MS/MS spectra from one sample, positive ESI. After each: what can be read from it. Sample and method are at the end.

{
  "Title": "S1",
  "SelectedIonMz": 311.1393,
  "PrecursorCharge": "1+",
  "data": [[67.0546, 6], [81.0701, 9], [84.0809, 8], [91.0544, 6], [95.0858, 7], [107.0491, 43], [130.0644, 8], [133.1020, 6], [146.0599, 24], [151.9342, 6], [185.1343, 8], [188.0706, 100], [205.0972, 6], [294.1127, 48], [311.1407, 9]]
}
C18H18N2O3, [M+H]+: C(c1c[nH]c2ccccc12)C(NCc1ccccc1O)C(=O)O or an isomer (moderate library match). tR 3.5 min.
Peak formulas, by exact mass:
- 311.1407 C18H19N2O3+ (precursor)
- 294.1127 C18H16NO3+ (NH3 lost)
- 205.0972 C11H13N2O2+ (C7H6O lost)
- 188.0706 C11H10NO2+ (C7H9NO lost)
- 146.0599 C9H8NO+ (C9H11NO2 lost)
- 130.0644 C9H8N+ (C9H11NO3 lost)
- 107.0491 C7H7O+

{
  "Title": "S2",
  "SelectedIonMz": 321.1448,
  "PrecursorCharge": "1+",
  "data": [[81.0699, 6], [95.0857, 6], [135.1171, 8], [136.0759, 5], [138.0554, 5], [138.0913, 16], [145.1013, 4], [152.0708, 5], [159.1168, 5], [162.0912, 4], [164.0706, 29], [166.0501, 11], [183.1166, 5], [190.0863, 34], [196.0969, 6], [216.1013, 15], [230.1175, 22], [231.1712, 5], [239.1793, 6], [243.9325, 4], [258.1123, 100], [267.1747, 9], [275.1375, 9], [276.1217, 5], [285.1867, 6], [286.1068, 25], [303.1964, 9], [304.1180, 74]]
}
Composition C16H21N2O5+; not identified further. Confidence 1.00. tR 3.6 min.
Peak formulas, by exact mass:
- 304.1180 C16H18NO5+ (NH3 lost)
- 286.1068 C16H16NO4+ (H2O + NH3 lost)
- 258.1123 C15H16NO3+ (CH5NO2 lost)
- 230.1175 C14H16NO2+ (C2H5NO3 lost)
- 216.1013 C13H14NO2+ (C3H7NO3 lost)
- 196.0969 C10H14NO3+ (C6H7NO2 lost)
- 190.0863 C11H12NO2+ (C5H9NO3 lost)
- 183.1166 C14H15+ (C2H6N2O5 lost)
- 166.0501 C8H8NO3+ (C8H13NO2 lost)
- 164.0706 C9H10NO2+ (C7H11NO3 lost)
- 162.0912 C10H12NO+ (C6H9NO4 lost)
- 159.1168 C12H15+ (C4H6N2O5 lost)
- 152.0708 C8H10NO2+ (C8H11NO3 lost)
- 138.0913 C8H12NO+ (C8H9NO4 lost)
- 138.0554 C7H8NO2+ (C9H13NO3 lost)
- 136.0759 C8H10NO+ (C8H11NO4 lost)
- 95.0857 C7H11+
- 81.0699 C6H9+

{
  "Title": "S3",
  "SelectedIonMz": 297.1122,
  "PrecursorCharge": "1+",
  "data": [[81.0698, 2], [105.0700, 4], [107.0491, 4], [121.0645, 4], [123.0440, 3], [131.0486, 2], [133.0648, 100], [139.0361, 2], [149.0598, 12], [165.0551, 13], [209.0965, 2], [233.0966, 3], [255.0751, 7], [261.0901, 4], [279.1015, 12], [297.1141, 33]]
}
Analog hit: Enterolactone | O=C1OCC(Cc2cccc(O)c2)C1Cc1cccc(O)c1 | [M+H-H2O]+ | delta +15.9949 | +O. Ion formula C18H17O4+. Reads as an extra oxygen (hydroxylated or oxidized form). Treat the relationship as a lead only. tR 3.6 min.
Peak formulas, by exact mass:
- 297.1141 C18H17O4+ (precursor)
- 279.1015 C18H15O3+ (H2O lost)
- 261.0901 C18H13O2+ (2 H2O lost)
- 233.0966 C17H13O+ (CH2O2 + H2O lost)
- 165.0551 C9H9O3+ (C9H8O lost)
- 149.0598 C9H9O2+ (C9H8O2 lost)
- 133.0648 C9H9O+ (C9H8O3 lost)
- 131.0486 C9H7O+ (C9H10O3 lost)
- 123.0440 C7H7O2+ (C11H10O2 lost)
- 121.0645 C8H9O+ (C10H8O3 lost)
- 107.0491 C7H7O+ (C11H10O3 lost)
- 105.0700 C8H9+ (C10H8O4 lost)

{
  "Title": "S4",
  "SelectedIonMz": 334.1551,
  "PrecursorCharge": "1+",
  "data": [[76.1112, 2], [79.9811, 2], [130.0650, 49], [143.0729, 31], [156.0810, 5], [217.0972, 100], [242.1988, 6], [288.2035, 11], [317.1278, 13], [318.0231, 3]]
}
Likely formula C20H19N3O2 ([M+H]+, ion C20H20N3O2+). Confidence 0.72. tR 3.7 min.
Peak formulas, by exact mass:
- 317.1278 C20H17N2O2+ (NH3 lost)
- 217.0972 C12H13N2O2+ (C8H7N lost)
- 156.0810 C11H10N+ (C9H10N2O2 lost)
- 143.0729 C10H9N+•
- 130.0650 C9H8N+

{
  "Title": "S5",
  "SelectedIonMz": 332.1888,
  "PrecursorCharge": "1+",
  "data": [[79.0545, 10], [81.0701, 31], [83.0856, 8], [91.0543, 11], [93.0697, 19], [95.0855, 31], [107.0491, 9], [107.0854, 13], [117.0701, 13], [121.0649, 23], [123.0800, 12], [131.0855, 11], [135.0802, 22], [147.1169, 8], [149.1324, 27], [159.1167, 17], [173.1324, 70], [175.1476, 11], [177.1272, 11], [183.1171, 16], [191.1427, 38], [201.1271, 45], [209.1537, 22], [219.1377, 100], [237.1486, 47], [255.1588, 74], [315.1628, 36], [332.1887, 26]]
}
Composition C16H30NO4S+; not identified further. Confidence 0.90. tR 3.8 min.
Peak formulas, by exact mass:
- 332.1887 C16H30NO4S+ (precursor)
- 315.1628 C16H27O4S+ (NH3 lost)
- 255.1588 C14H23O4+ (C2H7NS lost)
- 237.1486 C14H21O3+ (C2H9NOS lost)
- 219.1377 C14H19O2+ (C2H11NO2S lost)
- 209.1537 C13H21O2+ (C3H9NO2S lost)
- 201.1271 C14H17O+ (C2H13NO3S lost)
- 191.1427 C13H19O+ (C3H11NO3S lost)
- 183.1171 C14H15+ (C2H15NO4S lost)
- 177.1272 C12H17O+ (C4H13NO3S lost)
- 175.1476 C13H19+ (C3H11NO4S lost)
- 173.1324 C13H17+ (C3H13NO4S lost)
- 159.1167 C12H15+ (C4H15NO4S lost)
- 149.1324 C11H17+ (C5H13NO4S lost)
- 147.1169 C11H15+ (C5H15NO4S lost)
- 135.0802 C9H11O+ (C7H19NO3S lost)
- 131.0855 C10H11+
- 123.0800 C8H11O+
- 121.0649 C8H9O+
- 117.0701 C9H9+
- 107.0854 C8H11+
- 107.0491 C7H7O+
- 95.0855 C7H11+
- 93.0697 C7H9+
- 91.0543 C7H7+
- 83.0856 C6H11+
- 81.0701 C6H9+
- 79.0545 C6H7+

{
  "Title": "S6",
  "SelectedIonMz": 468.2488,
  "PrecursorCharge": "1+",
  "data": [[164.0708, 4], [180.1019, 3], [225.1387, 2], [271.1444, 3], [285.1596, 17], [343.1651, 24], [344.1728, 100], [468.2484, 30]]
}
Tentative composition C26H34N3O5+. Another ion of the same compound would help confirm this. Confidence 0.53. tR 3.9 min.
Peak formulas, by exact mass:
- 468.2484 C26H34N3O5+ (precursor)
- 344.1728 C19H24N2O4+•
- 343.1651 C19H23N2O4+ (C7H11NO lost)
- 285.1596 C17H21N2O2+ (C9H13NO3 lost)

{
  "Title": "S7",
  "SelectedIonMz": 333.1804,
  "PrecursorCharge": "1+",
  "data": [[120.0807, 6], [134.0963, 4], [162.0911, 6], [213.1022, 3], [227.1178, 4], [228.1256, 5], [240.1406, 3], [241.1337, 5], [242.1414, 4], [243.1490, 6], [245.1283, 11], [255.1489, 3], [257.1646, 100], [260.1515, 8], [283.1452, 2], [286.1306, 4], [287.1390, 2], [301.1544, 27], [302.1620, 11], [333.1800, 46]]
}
Likely formula C18H24N2O4 ([M+H]+, ion C18H25N2O4+). Confidence 0.98. tR 3.9 min.
Peak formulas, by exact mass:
- 333.1800 C18H25N2O4+ (precursor)
- 302.1620 C17H22N2O3+•
- 301.1544 C17H21N2O3+ (CH4O lost)
- 257.1646 C16H21N2O+ (C2H4O3 lost)
- 245.1283 C14H17N2O2+ (C4H8O2 lost)
- 243.1490 C15H19N2O+ (C3H6O3 lost)
- 241.1337 C15H17N2O+ (C3H8O3 lost)
- 162.0911 C10H12NO+ (C8H13NO3 lost)
- 120.0807 C8H10N+

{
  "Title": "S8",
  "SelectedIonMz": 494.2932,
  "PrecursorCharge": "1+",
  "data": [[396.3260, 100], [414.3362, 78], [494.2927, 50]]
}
Composition C27H44NO5S+; not identified further. Confidence 0.94. tR 3.9 min.
Peak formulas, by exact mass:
- 494.2927 C27H44NO5S+ (precursor)
- 414.3362 C27H44NO2+ (SO3 lost)
- 396.3260 C27H42NO+ (H2O4S lost)

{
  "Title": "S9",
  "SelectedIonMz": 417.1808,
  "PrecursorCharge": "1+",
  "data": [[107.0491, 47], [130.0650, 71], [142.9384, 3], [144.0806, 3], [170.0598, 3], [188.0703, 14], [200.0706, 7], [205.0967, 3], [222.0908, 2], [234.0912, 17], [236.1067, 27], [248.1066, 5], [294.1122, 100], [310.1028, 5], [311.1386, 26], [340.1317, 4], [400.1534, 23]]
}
Likely formula C25H24N2O4 ([M+H]+, ion C25H25N2O4+). Confidence 0.96. tR 4.0 min.
Peak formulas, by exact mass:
- 400.1534 C25H22NO4+ (NH3 lost)
- 311.1386 C18H19N2O3+ (C7H6O lost)
- 294.1122 C18H16NO3+ (C7H9NO lost)
- 248.1066 C17H14NO+ (C8H11NO3 lost)
- 236.1067 C16H14NO+ (C9H11NO3 lost)
- 234.0912 C16H12NO+ (C9H13NO3 lost)
- 200.0706 C12H10NO2+
- 188.0703 C11H10NO2+
- 130.0650 C9H8N+
- 107.0491 C7H7O+

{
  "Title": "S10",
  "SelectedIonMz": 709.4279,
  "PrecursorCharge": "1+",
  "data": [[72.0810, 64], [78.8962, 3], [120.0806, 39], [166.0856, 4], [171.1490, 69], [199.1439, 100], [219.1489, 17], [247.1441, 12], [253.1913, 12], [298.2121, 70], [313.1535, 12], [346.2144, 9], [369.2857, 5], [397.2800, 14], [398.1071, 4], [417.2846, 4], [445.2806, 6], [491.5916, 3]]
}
Likely formula C38H56N6O7 ([M+H]+, ion C38H57N6O7+). Likely class: Carboxylic acids and derivatives. Confidence 1.00. tR 4.1 min.
Peak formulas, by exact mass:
- 445.2806 C24H37N4O4+
- 397.2800 C20H37N4O4+
- 369.2857 C19H37N4O3+
- 298.2121 C15H28N3O3+
- 253.1913 C14H25N2O2+
- 247.1441 C14H19N2O2+
- 219.1489 C13H19N2O+
- 199.1439 C10H19N2O2+
- 171.1490 C9H19N2O+
- 166.0856 C9H12NO2+
- 120.0806 C8H10N+
- 72.0810 C4H10N+
Chance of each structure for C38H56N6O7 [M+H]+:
- 22% CC(C)C(N)C(=O)NC(C(=O)NC(C(=O)NC(C(=O)NC(Cc1ccccc1)C(=O)NC(Cc1ccccc1)C(=O)O)C(C)C)C(C)C)C(C)C (in silico)
- 78% other

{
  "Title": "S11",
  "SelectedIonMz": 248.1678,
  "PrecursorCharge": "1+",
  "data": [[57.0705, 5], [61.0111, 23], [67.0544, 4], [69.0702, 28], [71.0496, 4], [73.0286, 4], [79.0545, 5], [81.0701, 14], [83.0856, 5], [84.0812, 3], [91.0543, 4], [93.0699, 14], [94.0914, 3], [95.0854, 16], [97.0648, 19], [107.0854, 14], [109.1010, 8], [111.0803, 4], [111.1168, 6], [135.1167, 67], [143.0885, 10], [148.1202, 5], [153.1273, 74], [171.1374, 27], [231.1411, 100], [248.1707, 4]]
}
Composition C12H26NO2S+; not identified further. Confidence 0.98. tR 4.2 min.
Peak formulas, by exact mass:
- 231.1411 C12H23O2S+ (NH3 lost)
- 171.1374 C10H19O2+ (C2H7NS lost)
- 153.1273 C10H17O+ (C2H9NOS lost)
- 143.0885 C8H15S+ (C4H11NO2 lost)
- 111.1168 C8H15+ (C4H11NO2S lost)
- 109.1010 C8H13+ (C4H13NO2S lost)
- 107.0854 C8H11+ (C4H15NO2S lost)
- 97.0648 C6H9O+ (C6H17NOS lost)
- 95.0854 C7H11+ (C5H15NO2S lost)
- 93.0699 C7H9+ (C5H17NO2S lost)
- 83.0856 C6H11+ (C6H15NO2S lost)
- 81.0701 C6H9+ (C6H17NO2S lost)
- 79.0545 C6H7+ (C6H19NO2S lost)
- 69.0702 C5H9+ (C7H17NO2S lost)
- 67.0544 C5H7+ (C7H19NO2S lost)
- 61.0111 C2H5S+ (C10H21NO2 lost)
- 57.0705 C4H9+ (C8H17NO2S lost)

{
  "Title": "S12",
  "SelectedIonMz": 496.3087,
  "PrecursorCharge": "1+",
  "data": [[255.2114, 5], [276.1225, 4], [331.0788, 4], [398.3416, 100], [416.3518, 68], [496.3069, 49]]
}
Likely formula C27H45NO5S ([M+H]+, ion C27H46NO5S+). Likely class: Steroids and steroid derivatives. Confidence 0.95. tR 4.3 min.
Peak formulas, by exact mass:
- 496.3069 C27H46NO5S+ (precursor)
- 416.3518 C27H46NO2+ (SO3 lost)
- 398.3416 C27H44NO+ (H2O4S lost)
- 276.1225 C15H18NO4+
- 255.2114 C19H27+
Chance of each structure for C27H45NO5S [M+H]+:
- 13% CC1CCC2(NC1)OC1CC3C4CCC5CC(OS(=O)(=O)O)CCC5(C)C4CCC3(C)C1C2C (in silico)
- 87% other

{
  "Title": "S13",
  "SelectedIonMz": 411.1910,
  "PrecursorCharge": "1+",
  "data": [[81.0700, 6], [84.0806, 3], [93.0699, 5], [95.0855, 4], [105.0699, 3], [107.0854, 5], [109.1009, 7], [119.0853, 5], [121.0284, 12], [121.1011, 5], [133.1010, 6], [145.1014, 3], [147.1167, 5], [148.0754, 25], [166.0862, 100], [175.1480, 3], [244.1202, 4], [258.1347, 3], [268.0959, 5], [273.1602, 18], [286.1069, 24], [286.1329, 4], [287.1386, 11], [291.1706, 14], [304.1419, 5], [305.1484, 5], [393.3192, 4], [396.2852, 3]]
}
Tentative composition C23H27N2O5+. Confidence 0.53. tR 4.4 min.
Peak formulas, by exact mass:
- 305.1484 C16H21N2O4+ (C7H6O lost)
- 291.1706 C16H23N2O3+ (C7H4O2 lost)
- 287.1386 C16H19N2O3+ (C7H8O2 lost)
- 286.1069 C16H16NO4+ (C7H11NO lost)
- 273.1602 C16H21N2O2+ (C7H6O3 lost)
- 268.0959 C16H14NO3+ (C7H13NO2 lost)
- 166.0862 C9H12NO2+
- 148.0754 C9H10NO+
- 147.1167 C11H15+
- 121.0284 C7H5O2+
- 119.0853 C9H11+
- 109.1009 C8H13+
- 107.0854 C8H11+
- 95.0855 C7H11+
- 93.0699 C7H9+
- 81.0700 C6H9+

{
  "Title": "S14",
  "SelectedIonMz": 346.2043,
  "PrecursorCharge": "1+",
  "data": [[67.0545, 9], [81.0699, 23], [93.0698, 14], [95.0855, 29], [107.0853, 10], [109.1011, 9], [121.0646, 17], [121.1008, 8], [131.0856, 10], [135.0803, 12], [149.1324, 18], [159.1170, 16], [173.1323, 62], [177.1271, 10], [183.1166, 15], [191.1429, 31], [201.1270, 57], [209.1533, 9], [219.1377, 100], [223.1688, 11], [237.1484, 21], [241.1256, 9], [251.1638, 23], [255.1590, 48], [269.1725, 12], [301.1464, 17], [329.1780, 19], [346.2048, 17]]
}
Formula only (level 4): ion C17H32NO4S+; adduct uncertain. tR 4.4 min.
Peak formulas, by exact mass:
- 346.2048 C17H32NO4S+ (precursor)
- 329.1780 C17H29O4S+ (NH3 lost)
- 301.1464 C15H25O4S+ (C2H7N lost)
- 255.1590 C14H23O4+ (C3H9NS lost)
- 251.1638 C15H23O3+ (C2H9NOS lost)
- 241.1256 C13H21O2S+ (C4H11NO2 lost)
- 237.1484 C14H21O3+ (C3H11NOS lost)
- 223.1688 C14H23O2+ (C3H9NO2S lost)
- 219.1377 C14H19O2+ (C3H13NO2S lost)
- 209.1533 C13H21O2+ (C4H11NO2S lost)
- 201.1270 C14H17O+ (C3H15NO3S lost)
- 191.1429 C13H19O+ (C4H13NO3S lost)
- 183.1166 C14H15+ (C3H17NO4S lost)
- 177.1271 C12H17O+ (C5H15NO3S lost)
- 173.1323 C13H17+ (C4H15NO4S lost)
- 159.1170 C12H15+ (C5H17NO4S lost)
- 149.1324 C11H17+ (C6H15NO4S lost)
- 135.0803 C9H11O+
- 131.0856 C10H11+
- 121.0646 C8H9O+
- 109.1011 C8H13+
- 107.0853 C8H11+
- 95.0855 C7H11+
- 93.0698 C7H9+
- 81.0699 C6H9+
- 67.0545 C5H7+

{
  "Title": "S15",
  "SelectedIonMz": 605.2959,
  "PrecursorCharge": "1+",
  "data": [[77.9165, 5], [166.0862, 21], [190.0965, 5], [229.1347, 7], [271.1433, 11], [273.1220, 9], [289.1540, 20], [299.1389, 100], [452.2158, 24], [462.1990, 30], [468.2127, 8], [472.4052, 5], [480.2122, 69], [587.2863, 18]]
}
Likely formula C33H40N4O7 ([M+H]+, ion C33H41N4O7+). Likely class: Tetrapyrroles and derivatives. Confidence 0.96. tR 4.4 min.
Peak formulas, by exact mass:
- 587.2863 C33H39N4O6+ (H2O lost)
- 480.2122 C26H30N3O6+ (C7H11NO lost)
- 468.2127 C25H30N3O6+ (C8H11NO lost)
- 299.1389 C17H19N2O3+
- 289.1540 C16H21N2O3+
- 271.1433 C16H19N2O2+
- 190.0965 C10H12N3O+
- 166.0862 C9H12NO2+

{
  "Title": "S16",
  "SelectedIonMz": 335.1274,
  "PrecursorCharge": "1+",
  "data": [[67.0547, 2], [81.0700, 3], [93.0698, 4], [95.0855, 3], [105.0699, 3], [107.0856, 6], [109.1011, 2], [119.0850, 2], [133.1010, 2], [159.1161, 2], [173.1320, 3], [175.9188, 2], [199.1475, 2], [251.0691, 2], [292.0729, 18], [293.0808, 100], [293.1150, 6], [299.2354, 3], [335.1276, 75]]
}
Composition C21H19O4+; not identified further. Confidence 1.00. tR 4.5 min.
Peak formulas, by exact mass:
- 335.1276 C21H19O4+ (precursor)
- 293.0808 C18H13O4+ (C3H6 lost)
- 292.0729 C18H12O4+•
- 107.0856 C8H11+

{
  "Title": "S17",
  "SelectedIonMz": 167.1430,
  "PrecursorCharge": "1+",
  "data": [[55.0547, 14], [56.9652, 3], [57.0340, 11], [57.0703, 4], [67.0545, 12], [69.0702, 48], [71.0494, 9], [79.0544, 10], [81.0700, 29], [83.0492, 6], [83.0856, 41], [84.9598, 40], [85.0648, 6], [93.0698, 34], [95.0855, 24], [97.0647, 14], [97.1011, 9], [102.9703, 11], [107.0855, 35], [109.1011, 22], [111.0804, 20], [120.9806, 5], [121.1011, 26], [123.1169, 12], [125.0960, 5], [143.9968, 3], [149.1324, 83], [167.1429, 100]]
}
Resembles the [M+H-H2O]+ spectrum of Citronellic acid (CC(C)=CCCC(C)CC(=O)O, m/z 153.1274); the precursor differs by +CH2. That gives C11H19O+. Likely change: one more CH2 (methylated form or homolog). tR 4.5 min.
Peak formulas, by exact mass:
- 167.1429 C11H19O+ (precursor)
- 149.1324 C11H17+ (H2O lost)
- 125.0960 C8H13O+ (C3H6 lost)
- 123.1169 C9H15+ (C2H4O lost)
- 111.0804 C7H11O+ (C4H8 lost)
- 109.1011 C8H13+ (C3H6O lost)
- 107.0855 C8H11+ (C3H8O lost)
- 97.1011 C7H13+ (C4H6O lost)
- 97.0647 C6H9O+ (C5H10 lost)
- 95.0855 C7H11+ (C4H8O lost)
- 93.0698 C7H9+ (C4H10O lost)
- 85.0648 C5H9O+ (C6H10 lost)
- 83.0856 C6H11+ (C5H8O lost)
- 83.0492 C5H7O+ (C6H12 lost)
- 81.0700 C6H9+ (C5H10O lost)
- 79.0544 C6H7+ (C5H12O lost)
- 71.0494 C4H7O+ (C7H12 lost)
- 69.0702 C5H9+ (C6H10O lost)
- 67.0545 C5H7+ (C6H12O lost)
- 57.0703 C4H9+ (C7H10O lost)
- 57.0340 C3H5O+ (C8H14 lost)
- 55.0547 C4H7+ (C7H12O lost)

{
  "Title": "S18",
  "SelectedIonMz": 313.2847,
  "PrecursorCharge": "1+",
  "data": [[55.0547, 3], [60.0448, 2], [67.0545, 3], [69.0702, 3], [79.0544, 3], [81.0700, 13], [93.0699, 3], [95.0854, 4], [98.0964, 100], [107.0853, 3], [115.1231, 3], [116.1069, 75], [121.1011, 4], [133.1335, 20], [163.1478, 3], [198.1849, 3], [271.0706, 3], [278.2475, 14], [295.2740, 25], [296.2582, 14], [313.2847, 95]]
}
Composition C18H37N2O2+; not identified further. Confidence 0.96. tR 4.5 min.
Peak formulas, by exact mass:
- 313.2847 C18H37N2O2+ (precursor)
- 296.2582 C18H34NO2+ (NH3 lost)
- 295.2740 C18H35N2O+ (H2O lost)
- 278.2475 C18H32NO+ (H2O + NH3 lost)
- 133.1335 C6H17N2O+ (C12H20O lost)
- 116.1069 C6H14NO+ (C12H23NO lost)
- 98.0964 C6H12N+
- 95.0854 C7H11+
- 81.0700 C6H9+

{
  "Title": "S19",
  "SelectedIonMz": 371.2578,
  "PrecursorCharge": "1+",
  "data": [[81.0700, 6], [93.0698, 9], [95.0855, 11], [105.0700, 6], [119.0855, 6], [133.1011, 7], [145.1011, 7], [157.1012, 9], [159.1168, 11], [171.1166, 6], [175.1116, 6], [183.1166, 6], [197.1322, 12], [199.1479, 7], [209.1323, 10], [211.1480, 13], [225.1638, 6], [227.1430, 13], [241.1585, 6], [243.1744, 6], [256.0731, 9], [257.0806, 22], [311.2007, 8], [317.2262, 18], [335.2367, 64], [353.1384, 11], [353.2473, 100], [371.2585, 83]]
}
Level 3: related to the [M+H-H2O]+ ion of Hyodeoxycholic acid, CC(CCC(=O)O)C1CCC2C3CC(O)C4CC(O)CCC4(C)C3CCC12C, with -H4 (-4.0313 Da). Ion formula C24H35O3+. Treat the relationship as a lead only. tR 4.6 min.
Peak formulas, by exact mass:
- 371.2585 C24H35O3+ (precursor)
- 353.2473 C24H33O2+ (H2O lost)
- 335.2367 C24H31O+ (2 H2O lost)
- 317.2262 C24H29+ (3 H2O lost)
- 243.1744 C17H23O+ (C7H12O2 lost)
- 225.1638 C17H21+ (C7H14O3 lost)
- 211.1480 C16H19+ (C8H16O3 lost)
- 199.1479 C15H19+ (C9H16O3 lost)
- 197.1322 C15H17+ (C9H18O3 lost)
- 183.1166 C14H15+ (C10H20O3 lost)
- 171.1166 C13H15+
- 159.1168 C12H15+
- 157.1012 C12H13+
- 145.1011 C11H13+
- 119.0855 C9H11+
- 105.0700 C8H9+
- 95.0855 C7H11+
- 93.0698 C7H9+
- 81.0700 C6H9+

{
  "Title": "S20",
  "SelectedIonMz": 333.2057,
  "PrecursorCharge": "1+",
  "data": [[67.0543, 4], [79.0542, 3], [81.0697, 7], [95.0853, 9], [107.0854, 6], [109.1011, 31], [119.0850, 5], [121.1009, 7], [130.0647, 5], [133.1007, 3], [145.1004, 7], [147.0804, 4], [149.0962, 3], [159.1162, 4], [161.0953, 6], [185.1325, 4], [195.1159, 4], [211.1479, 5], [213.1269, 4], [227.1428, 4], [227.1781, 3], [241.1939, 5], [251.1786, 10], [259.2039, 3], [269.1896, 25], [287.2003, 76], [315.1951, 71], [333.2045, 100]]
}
Level 3: related to the [M+H]+ ion of Steviol, C=C1CC23CCC4C(C)(C(=O)O)CCCC4(C)C2CCC1(O)C3, with +O -H2 (+13.9793 Da). Likely C20H28O4, observed as [M+H]+. The formula is firmer than the structure. tR 4.7 min.
Peak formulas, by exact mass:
- 333.2045 C20H29O4+ (precursor)
- 315.1951 C20H27O3+ (H2O lost)
- 287.2003 C19H27O2+ (CH2O2 lost)
- 269.1896 C19H25O+ (CH2O2 + H2O lost)
- 241.1939 C18H25+ (C2H4O4 lost)
- 227.1428 C16H19O+ (C4H10O3 lost)
- 213.1269 C15H17O+ (C5H12O3 lost)
- 185.1325 C14H17+ (C6H12O4 lost)
- 161.0953 C11H13O+ (C9H16O3 lost)
- 159.1162 C12H15+ (C8H14O4 lost)
- 149.0962 C10H13O+ (C10H16O3 lost)
- 147.0804 C10H11O+ (C10H18O3 lost)
- 145.1004 C11H13+ (C9H16O4 lost)
- 119.0850 C9H11+
- 109.1011 C8H13+
- 107.0854 C8H11+
- 95.0853 C7H11+
- 81.0697 C6H9+

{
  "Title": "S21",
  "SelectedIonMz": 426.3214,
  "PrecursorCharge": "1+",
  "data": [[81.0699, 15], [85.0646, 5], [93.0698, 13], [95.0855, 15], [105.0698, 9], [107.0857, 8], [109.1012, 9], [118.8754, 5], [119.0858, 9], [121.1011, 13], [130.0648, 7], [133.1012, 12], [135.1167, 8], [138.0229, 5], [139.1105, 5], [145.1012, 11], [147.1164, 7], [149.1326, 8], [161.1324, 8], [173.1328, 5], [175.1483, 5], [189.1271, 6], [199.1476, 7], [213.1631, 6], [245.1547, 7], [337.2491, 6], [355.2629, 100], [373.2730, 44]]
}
Formula C24H40O5, ion [M+NH4]+. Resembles cholic acid (CC(CCC(=O)O)C1CCC2C3C(O)CC4CC(O)CCC4(C)C3CC(O)C12C) but not peak for peak; possibly an isomer. (Steroids and steroid derivatives). tR 4.8 min.
Peak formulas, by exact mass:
- 373.2730 C24H37O3+ (2 H2O + NH3 lost)
- 355.2629 C24H35O2+ (H9NO3 lost)
- 213.1631 C16H21+
- 199.1476 C15H19+
- 173.1328 C13H17+
- 161.1324 C12H17+
- 147.1164 C11H15+
- 145.1012 C11H13+
- 119.0858 C9H11+
- 109.1012 C8H13+
- 107.0857 C8H11+
- 105.0698 C8H9+
- 95.0855 C7H11+
- 93.0698 C7H9+
- 85.0646 C5H9O+
- 81.0699 C6H9+

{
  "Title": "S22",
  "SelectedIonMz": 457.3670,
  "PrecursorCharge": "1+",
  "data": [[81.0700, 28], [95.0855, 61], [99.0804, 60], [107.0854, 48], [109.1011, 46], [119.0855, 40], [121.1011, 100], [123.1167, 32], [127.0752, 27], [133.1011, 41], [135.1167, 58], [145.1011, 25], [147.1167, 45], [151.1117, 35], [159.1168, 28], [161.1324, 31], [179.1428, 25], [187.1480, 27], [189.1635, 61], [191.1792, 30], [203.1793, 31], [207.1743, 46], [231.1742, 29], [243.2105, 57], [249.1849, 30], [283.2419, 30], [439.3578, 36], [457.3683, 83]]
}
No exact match. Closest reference: 22-Hydoxy-2-hopen-1-one, CC(C)(O)C1CCC2(C)C1CCC1(C)C2CCC2C3(C)C(=O)C=CC(C)(C)C3CCC21C ([M+H]+ 441.3727), shifted by +15.9949 (+O). Likely C30H48O3, observed as [M+H]+. Likely change: an extra oxygen (hydroxylated or oxidized form). The formula is firmer than the structure. tR 4.9 min.
Peak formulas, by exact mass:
- 457.3683 C30H49O3+ (precursor)
- 439.3578 C30H47O2+ (H2O lost)
- 249.1849 C16H25O2+
- 231.1742 C16H23O+
- 207.1743 C14H23O+
- 203.1793 C15H23+
- 191.1792 C14H23+
- 189.1635 C14H21+
- 187.1480 C14H19+
- 179.1428 C12H19O+
- 161.1324 C12H17+
- 159.1168 C12H15+
- 151.1117 C10H15O+
- 147.1167 C11H15+
- 145.1011 C11H13+
- 123.1167 C9H15+
- 119.0855 C9H11+
- 109.1011 C8H13+
- 107.0854 C8H11+
- 99.0804 C6H11O+
- 95.0855 C7H11+
- 81.0700 C6H9+

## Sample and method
Source given for the study: environmental samples
Acquired on: Q Exactive
Method: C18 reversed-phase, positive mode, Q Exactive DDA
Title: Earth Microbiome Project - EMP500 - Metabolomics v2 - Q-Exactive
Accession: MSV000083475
